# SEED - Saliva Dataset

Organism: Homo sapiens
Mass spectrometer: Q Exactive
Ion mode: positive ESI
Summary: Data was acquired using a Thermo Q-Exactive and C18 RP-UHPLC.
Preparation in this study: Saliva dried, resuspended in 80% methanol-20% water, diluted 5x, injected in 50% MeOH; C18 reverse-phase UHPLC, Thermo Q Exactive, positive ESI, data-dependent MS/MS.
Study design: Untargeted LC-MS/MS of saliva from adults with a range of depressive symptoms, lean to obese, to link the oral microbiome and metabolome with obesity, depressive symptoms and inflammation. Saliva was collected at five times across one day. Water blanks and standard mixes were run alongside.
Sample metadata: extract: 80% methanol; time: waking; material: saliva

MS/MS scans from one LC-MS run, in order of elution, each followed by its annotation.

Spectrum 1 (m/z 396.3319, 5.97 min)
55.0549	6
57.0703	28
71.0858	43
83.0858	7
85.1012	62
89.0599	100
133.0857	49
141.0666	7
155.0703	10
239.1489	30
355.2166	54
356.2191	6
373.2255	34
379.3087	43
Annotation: Peaks explained: 133.0857 C6H13O3+, 89.0599 C4H9O2+, 85.1012 C6H13+, 71.0858 C5H11+. C20H46NO6+; most likely C20H42O6 as [M+NH4]+. No structure assigned. Likely class: Organooxygen compounds.
Possible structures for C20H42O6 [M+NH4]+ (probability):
52% 2-[2-[2-[2-(2-decoxyethoxy)ethoxy]ethoxy]ethoxy]ethanol, CCCCCCCCCCOCCOCCOCCOCCOCCO
6% CCCCC(C)CCCCOCCOCCOCCOCCOCCO
5% CCCCCCC(C)CCOCCOCCOCCOCCOCCO
4% CC(C)CCCCCCCOCCOCCOCCOCCOCCO
4% CCCCCC(C)CCCOCCOCCOCCOCCOCCO
29% not listed

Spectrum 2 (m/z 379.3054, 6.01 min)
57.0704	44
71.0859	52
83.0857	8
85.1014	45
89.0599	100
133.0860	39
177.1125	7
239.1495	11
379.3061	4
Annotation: Fragments: 89.0599 C4H9O2+, 85.1014 C6H13+, 71.0859 C5H11+, 57.0704 C4H9+. The ion is C20H43O6+. May be an in-source fragment of 1.

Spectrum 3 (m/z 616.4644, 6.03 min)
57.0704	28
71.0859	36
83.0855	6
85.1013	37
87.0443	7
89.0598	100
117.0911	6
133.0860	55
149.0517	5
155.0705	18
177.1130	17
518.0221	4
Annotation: Assigned ions: 155.0705 C8H11O3+, 133.0860 C6H13O3+, 89.0598 C4H9O2+, 85.1013 C6H13+, 71.0859 C5H11+, 57.0704 C4H9+. C30H66NO11+; most likely C30H62O11 as [M+NH4]+. No structure assigned.
Possible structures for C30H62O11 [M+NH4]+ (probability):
46% CCCCCCCCCCOCCOCCOCCOCCOCCOCCOCCOCCOCCOCCO
54% not listed

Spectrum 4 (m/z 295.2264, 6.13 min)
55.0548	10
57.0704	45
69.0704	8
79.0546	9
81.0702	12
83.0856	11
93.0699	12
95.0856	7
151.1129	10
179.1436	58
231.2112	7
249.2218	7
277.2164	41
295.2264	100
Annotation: Peaks explained: 179.1436 C12H19O+, 57.0704 C4H9+. The ion is C18H31O3+.

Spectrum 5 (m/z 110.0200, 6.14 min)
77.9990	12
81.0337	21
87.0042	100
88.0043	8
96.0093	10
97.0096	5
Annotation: No confident match or formula.

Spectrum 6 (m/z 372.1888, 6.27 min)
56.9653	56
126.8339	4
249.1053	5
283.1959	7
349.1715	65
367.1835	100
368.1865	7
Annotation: Unknown.

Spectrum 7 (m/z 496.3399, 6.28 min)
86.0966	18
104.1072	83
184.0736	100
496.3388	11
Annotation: Assigned ions: 184.0736 C5H15NO4P+, 104.1072 C5H14NO+, 86.0966 C5H12N+. LPC 16:0, C24H50NO7P, [M+H]+; lysophosphatidylcholine by its class-specific fragments.

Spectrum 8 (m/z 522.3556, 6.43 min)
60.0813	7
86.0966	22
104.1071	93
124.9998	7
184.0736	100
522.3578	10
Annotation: Assigned ions: 184.0736 C5H15NO4P+, 104.1071 C5H14NO+, 86.0966 C5H12N+, 60.0813 C3H10N+. Fragments are those of a lysophosphatidylcholine. Mass fits LPC 18:1, C26H52NO7P, as [M+H]+.

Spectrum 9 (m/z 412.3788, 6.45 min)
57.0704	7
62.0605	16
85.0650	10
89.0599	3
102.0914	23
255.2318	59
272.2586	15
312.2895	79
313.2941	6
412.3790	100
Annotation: Assigned ions: 312.2895 C19H38NO2+, 255.2318 C16H31O2+. C25H50NO3+; most likely C25H49NO3 as [M+H]+. No structure assigned.
Possible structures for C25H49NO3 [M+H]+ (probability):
18% CCCCCCCCCCCCCC(=O)OCCN1C(C)(C)CC(O)CC1(C)C (in silico)
82% not listed

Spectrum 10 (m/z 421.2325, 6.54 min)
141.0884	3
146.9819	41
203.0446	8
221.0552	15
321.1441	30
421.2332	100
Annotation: C18H39NaO7P+; most likely C18H39O7P as [M+Na]+. No structure assigned.
Possible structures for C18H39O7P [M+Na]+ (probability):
17% Tri(butoxyethyl)phosphate, CCCCOCCOP(=O)(OCCOCCCC)OCCOCCCC
83% not listed

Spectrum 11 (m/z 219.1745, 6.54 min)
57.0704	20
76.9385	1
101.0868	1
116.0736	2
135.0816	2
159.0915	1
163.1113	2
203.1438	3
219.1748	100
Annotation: Main product ions: 203.1438 C14H19O+, 57.0704 C4H9+. The ion is C15H23O+.

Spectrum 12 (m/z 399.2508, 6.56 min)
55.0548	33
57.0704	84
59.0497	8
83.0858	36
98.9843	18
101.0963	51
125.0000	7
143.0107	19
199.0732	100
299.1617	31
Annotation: Peaks explained: 299.1617 C12H28O6P+, 199.0732 C6H16O5P+, 101.0963 C6H13O+, 83.0858 C6H11+, 57.0704 C4H9+, 55.0548 C4H7+. [M+H]+ of C18H39O7P: Tri(butoxyethyl)phosphate, CCCCOCCOP(=O)(OCCOCCCC)OCCOCCCC.
Possible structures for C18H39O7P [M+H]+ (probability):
97% Tri(butoxyethyl)phosphate, CCCCOCCOP(=O)(OCCOCCCC)OCCOCCCC
3% not listed
